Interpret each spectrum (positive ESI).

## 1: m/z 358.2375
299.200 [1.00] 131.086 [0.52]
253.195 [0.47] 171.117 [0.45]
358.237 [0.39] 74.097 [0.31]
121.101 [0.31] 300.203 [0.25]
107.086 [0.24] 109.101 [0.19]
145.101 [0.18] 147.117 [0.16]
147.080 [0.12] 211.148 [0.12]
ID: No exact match. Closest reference: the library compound, C=CC1(C)C=C2C(O)CC3C(C)(C(=O)O)CCCC3(C)C2CC1 ([M+CH3CN+H]+ 360.2533), shifted by -2.0157 (-H2). That gives C20H28O3 ([M+CH3CN+H]+). The formula is firmer than the structure. Eluted at 4.7 min.
Peak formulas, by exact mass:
  107.086: C8H11+
  109.101: C8H13+
  211.148: C16H19+
  253.195: C19H25+
  299.200: C20H27O2+ (C2H5NO lost)
  358.237: precursor

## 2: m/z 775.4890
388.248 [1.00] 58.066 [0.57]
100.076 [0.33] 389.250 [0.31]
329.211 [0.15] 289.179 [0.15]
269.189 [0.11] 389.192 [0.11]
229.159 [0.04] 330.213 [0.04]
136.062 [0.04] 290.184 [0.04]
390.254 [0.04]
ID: No confident match or formula. Eluted at 4.7 min.

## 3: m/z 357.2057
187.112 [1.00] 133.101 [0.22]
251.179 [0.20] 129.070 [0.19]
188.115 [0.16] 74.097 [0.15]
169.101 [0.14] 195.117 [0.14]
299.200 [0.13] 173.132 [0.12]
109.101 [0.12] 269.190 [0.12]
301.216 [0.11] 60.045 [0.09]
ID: Ion formula C22H29O4+; adduct and structure open. Likely class: Prenol lipids. Eluted at 4.8 min.
Peak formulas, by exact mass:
  109.101: C8H13+
  129.070: C10H9+
  169.101: C13H13+
  187.112: C13H15O+
  195.117: C15H15+
  251.179: C19H23+
  269.190: C19H25O+ (C3H4O3 lost)
  299.200: C20H27O2+ (C2H2O2 lost)
  301.216: C20H29O2+ (C2O2 lost)

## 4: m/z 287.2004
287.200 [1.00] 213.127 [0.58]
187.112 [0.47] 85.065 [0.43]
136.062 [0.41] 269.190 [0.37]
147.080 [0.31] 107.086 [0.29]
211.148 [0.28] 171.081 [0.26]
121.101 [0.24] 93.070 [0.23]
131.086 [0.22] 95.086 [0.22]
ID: Ion formula C19H27O2+; adduct and structure open. Eluted at 4.7 min.
Peak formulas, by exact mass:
  85.065: C5H9O+
  93.070: C7H9+
  95.086: C7H11+
  107.086: C8H11+
  147.080: C10H11O+
  171.081: C12H11O+
  187.112: C13H15O+
  211.148: C16H19+ (C3H8O2 lost)
  213.127: C15H17O+ (C4H10O lost)
  269.190: C19H25O+ (H2O lost)
  287.200: precursor

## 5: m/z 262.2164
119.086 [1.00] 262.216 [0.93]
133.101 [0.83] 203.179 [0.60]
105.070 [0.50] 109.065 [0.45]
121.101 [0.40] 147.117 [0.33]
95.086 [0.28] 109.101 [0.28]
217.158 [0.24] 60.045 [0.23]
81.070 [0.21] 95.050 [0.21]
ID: Ion formula C17H28NO+; adduct and structure open. Eluted at 5.0 min.
Peak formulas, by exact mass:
  60.045: C2H6NO+
  81.070: C6H9+
  95.050: C6H7O+
  95.086: C7H11+
  105.070: C8H9+
  109.065: C7H9O+
  109.101: C8H13+
  119.086: C9H11+
  203.179: C15H23+ (C2H5NO lost)
  217.158: C15H21O+ (C2H7N lost)
  262.216: precursor

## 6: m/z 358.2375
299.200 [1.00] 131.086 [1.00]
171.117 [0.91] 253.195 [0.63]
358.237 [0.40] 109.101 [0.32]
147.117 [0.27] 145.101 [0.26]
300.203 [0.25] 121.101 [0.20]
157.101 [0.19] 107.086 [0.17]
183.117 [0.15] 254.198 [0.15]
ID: Ion formula C22H32NO3+; adduct and structure open. Likely class: Prenol lipids. Eluted at 5.0 min.
Peak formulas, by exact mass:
  107.086: C8H11+
  109.101: C8H13+
  183.117: C14H15+
  253.195: C19H25+
  299.200: C20H27O2+ (C2H5NO lost)
  358.237: precursor

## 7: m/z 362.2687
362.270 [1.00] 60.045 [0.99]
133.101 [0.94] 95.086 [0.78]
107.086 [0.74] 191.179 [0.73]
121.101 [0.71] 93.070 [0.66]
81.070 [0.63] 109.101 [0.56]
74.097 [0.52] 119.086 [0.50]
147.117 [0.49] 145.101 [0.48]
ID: Ion formula C22H36NO3+; adduct and structure open. Eluted at 4.7 min.
Peak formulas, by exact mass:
  60.045: C2H6NO+
  74.097: C4H12N+
  81.070: C6H9+
  93.070: C7H9+
  95.086: C7H11+
  107.086: C8H11+
  109.101: C8H13+
  119.086: C9H11+
  191.179: C14H23+
  362.270: precursor

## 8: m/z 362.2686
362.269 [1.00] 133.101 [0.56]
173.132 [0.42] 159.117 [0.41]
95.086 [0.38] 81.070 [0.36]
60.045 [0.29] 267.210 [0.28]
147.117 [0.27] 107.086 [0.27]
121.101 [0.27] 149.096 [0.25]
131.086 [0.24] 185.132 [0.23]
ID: Ion formula C22H36NO3+; adduct and structure open. Eluted at 4.8 min.
Peak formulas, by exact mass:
  60.045: C2H6NO+
  81.070: C6H9+
  95.086: C7H11+
  107.086: C8H11+
  149.096: C10H13O+
  185.132: C14H17+
  267.210: C20H27+ (C2H9NO3 lost)
  362.269: precursor

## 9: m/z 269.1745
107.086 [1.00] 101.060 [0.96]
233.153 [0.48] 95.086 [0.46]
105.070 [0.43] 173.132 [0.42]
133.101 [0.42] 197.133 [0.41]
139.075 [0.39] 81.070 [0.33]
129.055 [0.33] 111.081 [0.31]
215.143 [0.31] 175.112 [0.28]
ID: Ion formula C15H25O4+; adduct and structure open. Eluted at 4.8 min.
Peak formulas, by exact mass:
  81.070: C6H9+
  95.086: C7H11+
  101.060: C5H9O2+
  105.070: C8H9+
  107.086: C8H11+
  111.081: C7H11O+
  129.055: C6H9O3+
  139.075: C8H11O2+
  175.112: C12H15O+ (C3H10O3 lost)
  197.133: C15H17+ (H8O4 lost)
  215.143: C15H19O+ (3 H2O lost)
  233.153: C15H21O2+ (2 H2O lost)

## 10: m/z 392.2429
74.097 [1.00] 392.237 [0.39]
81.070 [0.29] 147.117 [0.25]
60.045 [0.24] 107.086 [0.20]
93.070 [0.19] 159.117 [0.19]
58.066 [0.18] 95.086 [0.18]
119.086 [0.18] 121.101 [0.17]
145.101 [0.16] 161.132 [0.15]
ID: Ion formula C22H34NO5+; adduct and structure open. Eluted at 5.0 min.
Peak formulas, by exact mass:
  58.066: C3H8N+
  60.045: C2H6NO+
  74.097: C4H12N+
  81.070: C6H9+
  93.070: C7H9+
  95.086: C7H11+
  107.086: C8H11+
  119.086: C9H11+
  161.132: C12H17+

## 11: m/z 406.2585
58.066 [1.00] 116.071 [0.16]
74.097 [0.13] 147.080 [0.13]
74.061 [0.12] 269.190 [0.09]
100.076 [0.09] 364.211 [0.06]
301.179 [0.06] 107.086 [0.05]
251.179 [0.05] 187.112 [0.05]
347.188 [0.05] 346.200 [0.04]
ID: Ion formula C23H36NO5+; adduct and structure open. Eluted at 4.9 min.
Peak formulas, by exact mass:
  107.086: C8H11+
  147.080: C10H11O+
  187.112: C13H15O+
  269.190: C19H25O+
  301.179: C19H25O3+

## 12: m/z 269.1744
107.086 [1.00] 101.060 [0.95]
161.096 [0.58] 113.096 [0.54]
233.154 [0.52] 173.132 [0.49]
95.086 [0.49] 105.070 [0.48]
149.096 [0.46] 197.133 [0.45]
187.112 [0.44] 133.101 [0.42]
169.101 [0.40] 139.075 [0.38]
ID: Ion formula C15H25O4+; adduct and structure open. Eluted at 4.9 min.
Peak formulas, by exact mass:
  95.086: C7H11+
  101.060: C5H9O2+
  105.070: C8H9+
  107.086: C8H11+
  113.096: C7H13O+
  139.075: C8H11O2+
  149.096: C10H13O+
  169.101: C13H13+
  187.112: C13H15O+ (C2H10O3 lost)
  197.133: C15H17+ (H8O4 lost)
  233.154: C15H21O2+ (2 H2O lost)

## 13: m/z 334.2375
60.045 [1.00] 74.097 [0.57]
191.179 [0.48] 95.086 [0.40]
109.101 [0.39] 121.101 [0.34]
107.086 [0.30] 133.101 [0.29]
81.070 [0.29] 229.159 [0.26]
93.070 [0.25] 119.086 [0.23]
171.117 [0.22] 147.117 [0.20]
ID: Ion formula C20H32NO3+; adduct and structure open. Eluted at 4.7 min.
Peak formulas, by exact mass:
  60.045: C2H6NO+
  74.097: C4H12N+
  81.070: C6H9+
  93.070: C7H9+
  95.086: C7H11+
  107.086: C8H11+
  109.101: C8H13+
  119.086: C9H11+
  191.179: C14H23+
  229.159: C16H21O+

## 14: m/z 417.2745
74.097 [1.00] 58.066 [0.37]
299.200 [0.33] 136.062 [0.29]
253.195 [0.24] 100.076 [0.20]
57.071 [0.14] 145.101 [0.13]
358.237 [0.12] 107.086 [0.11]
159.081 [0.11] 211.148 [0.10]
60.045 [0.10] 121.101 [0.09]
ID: Ion formula C24H37N2O4+; adduct and structure open. Another ion of the same compound would help confirm this. Eluted at 4.6 min.
Peak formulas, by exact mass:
  57.071: C4H9+
  58.066: C3H8N+
  60.045: C2H6NO+
  74.097: C4H12N+
  100.076: C5H10NO+
  107.086: C8H11+
  159.081: C11H11O+
  211.148: C16H19+
  253.195: C19H25+
  299.200: C20H27O2+
  358.237: C22H32NO3+ (C2H5NO lost)

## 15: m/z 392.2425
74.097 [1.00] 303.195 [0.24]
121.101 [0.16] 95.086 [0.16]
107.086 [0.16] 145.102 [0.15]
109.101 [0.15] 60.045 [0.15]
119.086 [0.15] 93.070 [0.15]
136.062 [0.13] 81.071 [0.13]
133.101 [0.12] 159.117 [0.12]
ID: Ion formula C22H34NO5+; adduct and structure open. Eluted at 4.8 min.
Peak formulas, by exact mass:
  60.045: C2H6NO+
  74.097: C4H12N+
  81.071: C6H9+
  93.070: C7H9+
  95.086: C7H11+
  107.086: C8H11+
  109.101: C8H13+
  119.086: C9H11+
  303.195: C19H27O3+ (C3H7NO2 lost)

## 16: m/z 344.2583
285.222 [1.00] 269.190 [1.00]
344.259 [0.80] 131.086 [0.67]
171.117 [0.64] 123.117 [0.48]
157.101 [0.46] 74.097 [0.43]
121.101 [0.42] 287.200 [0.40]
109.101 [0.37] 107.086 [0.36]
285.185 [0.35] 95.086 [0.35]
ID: Ion formula C22H34NO2+; adduct and structure open. Eluted at 4.9 min.
Peak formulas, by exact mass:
  74.097: C4H12N+
  95.086: C7H11+
  107.086: C8H11+
  109.101: C8H13+
  269.190: C19H25O+ (C3H9NO lost)
  285.185: C19H25O2+ (C3H9N lost)
  285.222: C20H29O+ (C2H5NO lost)
  344.259: precursor

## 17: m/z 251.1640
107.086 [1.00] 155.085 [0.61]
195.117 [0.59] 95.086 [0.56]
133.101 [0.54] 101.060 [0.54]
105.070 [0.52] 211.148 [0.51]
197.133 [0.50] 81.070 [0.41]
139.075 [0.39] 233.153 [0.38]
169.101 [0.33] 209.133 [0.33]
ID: C15H23O3+; most likely C15H22O3 as [M+H]+. No structure assigned. Eluted at 4.7 min.
Peak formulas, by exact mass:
  81.070: C6H9+
  95.086: C7H11+
  101.060: C5H9O2+
  105.070: C8H9+
  107.086: C8H11+
  139.075: C8H11O2+
  155.085: C12H11+ (C3H12O3 lost)
  169.101: C13H13+ (C2H10O3 lost)
  197.133: C15H17+ (3 H2O lost)
  233.153: C15H21O2+ (H2O lost)

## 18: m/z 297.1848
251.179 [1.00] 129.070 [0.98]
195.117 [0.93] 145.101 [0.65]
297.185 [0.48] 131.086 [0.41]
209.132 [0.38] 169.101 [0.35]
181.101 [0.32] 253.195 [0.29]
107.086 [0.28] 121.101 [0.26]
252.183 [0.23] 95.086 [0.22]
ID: Ion formula C20H25O2+; adduct and structure open. Eluted at 4.8 min.
Peak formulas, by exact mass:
  95.086: C7H11+
  107.086: C8H11+
  129.070: C10H9+
  169.101: C13H13+
  181.101: C14H13+
  195.117: C15H15+
  209.132: C16H17+ (C4H8O2 lost)
  251.179: C19H23+ (CH2O2 lost)
  253.195: C19H25+ (CO2 lost)
  297.185: precursor

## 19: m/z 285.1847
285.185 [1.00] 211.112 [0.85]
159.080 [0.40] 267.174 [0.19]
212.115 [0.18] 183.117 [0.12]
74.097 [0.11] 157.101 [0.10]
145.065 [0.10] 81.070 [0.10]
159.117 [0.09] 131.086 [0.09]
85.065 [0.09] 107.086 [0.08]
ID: Ion formula C19H25O2+; adduct and structure open. Eluted at 4.9 min.
Peak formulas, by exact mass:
  81.070: C6H9+
  85.065: C5H9O+
  107.086: C8H11+
  145.065: C10H9O+
  159.080: C11H11O+
  183.117: C14H15+
  211.112: C15H15O+ (C4H10O lost)
  267.174: C19H23O+ (H2O lost)
  285.185: precursor

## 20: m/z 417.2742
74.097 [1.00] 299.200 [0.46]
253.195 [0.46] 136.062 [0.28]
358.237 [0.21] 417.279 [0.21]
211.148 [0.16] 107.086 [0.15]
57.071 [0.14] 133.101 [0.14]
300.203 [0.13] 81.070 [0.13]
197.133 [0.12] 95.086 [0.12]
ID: Ion formula C24H37N2O4+; adduct and structure open. Another ion of the same compound would help confirm this. Eluted at 4.9 min.
Peak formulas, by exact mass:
  57.071: C4H9+
  74.097: C4H12N+
  81.070: C6H9+
  95.086: C7H11+
  107.086: C8H11+
  197.133: C15H17+
  211.148: C16H19+
  253.195: C19H25+
  417.279: precursor

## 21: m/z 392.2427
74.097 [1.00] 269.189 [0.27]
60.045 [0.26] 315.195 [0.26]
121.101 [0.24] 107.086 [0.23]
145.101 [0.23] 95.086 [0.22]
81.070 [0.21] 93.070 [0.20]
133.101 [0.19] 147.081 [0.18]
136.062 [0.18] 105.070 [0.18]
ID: Ion formula C22H34NO5+; adduct and structure open. Eluted at 4.6 min.
Peak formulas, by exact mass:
  60.045: C2H6NO+
  74.097: C4H12N+
  81.070: C6H9+
  93.070: C7H9+
  95.086: C7H11+
  105.070: C8H9+
  107.086: C8H11+
  147.081: C10H11O+
  269.189: C19H25O+
  315.195: C20H27O3+ (C2H7NO2 lost)

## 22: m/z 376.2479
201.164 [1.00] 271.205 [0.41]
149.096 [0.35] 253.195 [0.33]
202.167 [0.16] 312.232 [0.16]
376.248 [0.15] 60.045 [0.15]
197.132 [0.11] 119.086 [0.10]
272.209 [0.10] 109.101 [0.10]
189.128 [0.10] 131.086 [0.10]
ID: Ion formula C22H34NO4+; adduct and structure open. Likely class: Prenol lipids. Eluted at 4.8 min.
Peak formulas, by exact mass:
  60.045: C2H6NO+
  109.101: C8H13+
  119.086: C9H11+
  149.096: C10H13O+
  189.128: C13H17O+
  197.132: C15H17+
  201.164: C15H21+
  253.195: C19H25+
  271.205: C19H27O+
  312.232: C21H30NO+ (CH2O2 + H2O lost)
  376.248: precursor

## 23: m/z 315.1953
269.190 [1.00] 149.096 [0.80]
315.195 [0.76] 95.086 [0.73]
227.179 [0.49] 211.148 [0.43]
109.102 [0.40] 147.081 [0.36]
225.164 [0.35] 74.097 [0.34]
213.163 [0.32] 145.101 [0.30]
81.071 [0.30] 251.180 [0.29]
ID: Ion formula C20H27O3+; adduct and structure open. Eluted at 4.8 min.
Peak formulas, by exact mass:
  81.071: C6H9+
  95.086: C7H11+
  109.102: C8H13+
  147.081: C10H11O+
  149.096: C10H13O+
  211.148: C16H19+
  213.163: C16H21+
  225.164: C17H21+ (C3H6O3 lost)
  227.179: C17H23+ (C3H4O3 lost)
  251.180: C19H23+ (CH2O2 + H2O lost)
  269.190: C19H25O+ (CH2O2 lost)
  315.195: precursor
Candidates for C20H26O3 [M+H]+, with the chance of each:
  CC(C)c1ccc2c(c1)C(=O)CC1C(C)(C(=O)O)CCCC21C: 0.06
  12-Oxograndiflorenic acid, C=C1CC23CCC4C(C)(C(=O)O)CCCC4(C)C2=CC(=O)C1C3: 0.04
  something else: 0.90

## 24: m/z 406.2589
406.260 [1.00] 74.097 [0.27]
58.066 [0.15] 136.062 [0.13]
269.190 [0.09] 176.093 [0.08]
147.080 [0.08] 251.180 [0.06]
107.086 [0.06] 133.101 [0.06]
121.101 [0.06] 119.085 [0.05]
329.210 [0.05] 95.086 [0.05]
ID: Ion formula C23H36NO5+; adduct and structure open. Eluted at 4.8 min.
Peak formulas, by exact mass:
  95.086: C7H11+
  107.086: C8H11+
  119.085: C9H11+
  147.080: C10H11O+
  269.190: C19H25O+
  406.260: precursor

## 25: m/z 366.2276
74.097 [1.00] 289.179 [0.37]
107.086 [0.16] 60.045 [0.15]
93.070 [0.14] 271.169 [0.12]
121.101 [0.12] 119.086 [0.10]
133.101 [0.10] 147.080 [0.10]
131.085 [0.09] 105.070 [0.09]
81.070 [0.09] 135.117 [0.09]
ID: Ion formula C20H32NO5+; adduct and structure open. Eluted at 5.0 min.
Peak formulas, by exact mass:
  81.070: C6H9+
  93.070: C7H9+
  105.070: C8H9+
  107.086: C8H11+
  119.086: C9H11+
  147.080: C10H11O+
  271.169: C18H23O2+ (C2H9NO3 lost)
  289.179: C18H25O3+ (C2H7NO2 lost)

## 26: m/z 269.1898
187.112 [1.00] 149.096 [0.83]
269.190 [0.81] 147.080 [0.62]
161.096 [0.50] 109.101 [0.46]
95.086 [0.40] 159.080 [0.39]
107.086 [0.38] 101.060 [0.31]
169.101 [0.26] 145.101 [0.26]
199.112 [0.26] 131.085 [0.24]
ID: Ion formula C19H25O+; adduct and structure open. Eluted at 4.8 min.
Peak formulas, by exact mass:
  95.086: C7H11+
  107.086: C8H11+
  109.101: C8H13+
  147.080: C10H11O+
  149.096: C10H13O+
  159.080: C11H11O+
  161.096: C11H13O+
  169.101: C13H13+
  187.112: C13H15O+ (C6H10 lost)
  199.112: C14H15O+ (C5H10 lost)
  269.190: precursor

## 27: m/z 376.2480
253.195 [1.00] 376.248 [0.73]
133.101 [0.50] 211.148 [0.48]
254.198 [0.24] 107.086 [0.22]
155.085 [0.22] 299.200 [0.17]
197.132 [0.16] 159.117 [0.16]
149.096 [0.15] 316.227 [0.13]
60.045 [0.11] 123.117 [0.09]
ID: Ion formula C22H34NO4+; adduct and structure open. Likely class: Prenol lipids. Eluted at 4.8 min.
Peak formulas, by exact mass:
  107.086: C8H11+
  149.096: C10H13O+
  155.085: C12H11+
  197.132: C15H17+
  211.148: C16H19+
  253.195: C19H25+
  299.200: C20H27O2+ (C2H7NO2 lost)
  316.227: C20H30NO2+ (C2H4O2 lost)
  376.248: precursor

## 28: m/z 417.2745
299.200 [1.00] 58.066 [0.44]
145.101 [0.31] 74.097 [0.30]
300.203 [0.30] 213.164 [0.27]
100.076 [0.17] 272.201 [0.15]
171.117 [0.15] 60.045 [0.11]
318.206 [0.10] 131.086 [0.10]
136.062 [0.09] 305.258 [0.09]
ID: Ion formula C24H37N2O4+; adduct and structure open. Another ion of the same compound would help confirm this. Eluted at 5.0 min.
Peak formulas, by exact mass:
  58.066: C3H8N+
  60.045: C2H6NO+
  74.097: C4H12N+
  100.076: C5H10NO+
  213.164: C16H21+
  272.201: C18H26NO+
  299.200: C20H27O2+
  318.206: C19H28NO3+ (C5H9NO lost)

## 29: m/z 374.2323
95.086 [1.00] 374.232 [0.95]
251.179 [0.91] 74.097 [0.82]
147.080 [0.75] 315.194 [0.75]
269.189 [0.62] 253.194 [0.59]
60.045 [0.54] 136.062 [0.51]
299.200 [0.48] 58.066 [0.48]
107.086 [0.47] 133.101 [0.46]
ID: Ion formula C22H32NO4+; adduct and structure open. Eluted at 5.0 min.
Peak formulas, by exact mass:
  58.066: C3H8N+
  60.045: C2H6NO+
  74.097: C4H12N+
  95.086: C7H11+
  107.086: C8H11+
  147.080: C10H11O+
  251.179: C19H23+
  253.194: C19H25+
  374.232: precursor

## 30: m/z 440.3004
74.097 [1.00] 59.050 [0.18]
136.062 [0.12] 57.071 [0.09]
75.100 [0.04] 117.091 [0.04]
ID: Ion formula C24H42NO6+; adduct and structure open. Eluted at 4.7 min.
Peak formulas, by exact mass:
  57.071: C4H9+
  59.050: C3H7O+
  74.097: C4H12N+
  117.091: C6H13O2+

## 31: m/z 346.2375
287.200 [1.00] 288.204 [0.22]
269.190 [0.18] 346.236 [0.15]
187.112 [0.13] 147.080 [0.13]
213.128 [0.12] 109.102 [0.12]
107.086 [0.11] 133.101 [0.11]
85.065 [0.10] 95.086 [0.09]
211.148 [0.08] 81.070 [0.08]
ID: Ion formula C21H32NO3+; adduct and structure open. Eluted at 4.6 min.
Peak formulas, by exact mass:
  81.070: C6H9+
  85.065: C5H9O+
  95.086: C7H11+
  107.086: C8H11+
  109.102: C8H13+
  147.080: C10H11O+
  187.112: C13H15O+
  211.148: C16H19+
  213.128: C15H17O+
  269.190: C19H25O+ (C2H7NO2 lost)
  287.200: C19H27O2+ (C2H5NO lost)
  346.236: precursor

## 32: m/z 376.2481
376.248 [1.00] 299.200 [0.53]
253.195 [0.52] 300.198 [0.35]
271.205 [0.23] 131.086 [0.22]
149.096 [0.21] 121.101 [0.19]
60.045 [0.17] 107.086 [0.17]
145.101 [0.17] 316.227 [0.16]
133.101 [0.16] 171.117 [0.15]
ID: Ion formula C22H34NO4+; adduct and structure open. Likely class: Prenol lipids. Eluted at 4.7 min.
Peak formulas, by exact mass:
  107.086: C8H11+
  149.096: C10H13O+
  253.195: C19H25+
  271.205: C19H27O+
  299.200: C20H27O2+ (C2H7NO2 lost)
  316.227: C20H30NO2+ (C2H4O2 lost)
  376.248: precursor

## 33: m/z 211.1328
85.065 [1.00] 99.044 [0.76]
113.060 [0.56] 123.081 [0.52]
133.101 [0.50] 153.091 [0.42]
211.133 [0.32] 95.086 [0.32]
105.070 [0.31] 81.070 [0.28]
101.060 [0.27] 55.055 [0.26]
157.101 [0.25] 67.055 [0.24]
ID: Ion formula C12H19O3+; adduct and structure open. Eluted at 5.0 min.
Peak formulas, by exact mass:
  55.055: C4H7+
  67.055: C5H7+
  81.070: C6H9+
  85.065: C5H9O+
  95.086: C7H11+
  99.044: C5H7O2+
  101.060: C5H9O2+
  105.070: C8H9+
  113.060: C6H9O2+ (C6H10O lost)
  123.081: C8H11O+ (C4H8O2 lost)
  153.091: C9H13O2+ (C3H6O lost)
  211.133: precursor

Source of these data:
Source given for the study: environmental samples
Instrument: Q Exactive HF
Preparation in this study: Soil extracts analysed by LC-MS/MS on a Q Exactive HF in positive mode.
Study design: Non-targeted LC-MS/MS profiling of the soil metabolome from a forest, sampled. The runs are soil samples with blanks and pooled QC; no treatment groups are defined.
Method: positive mode LC-MS/MS, Q Exactive HF
Setting: forest
Material: forest soil
Project: Tuebingen Forest Soil Meta-Metabolome
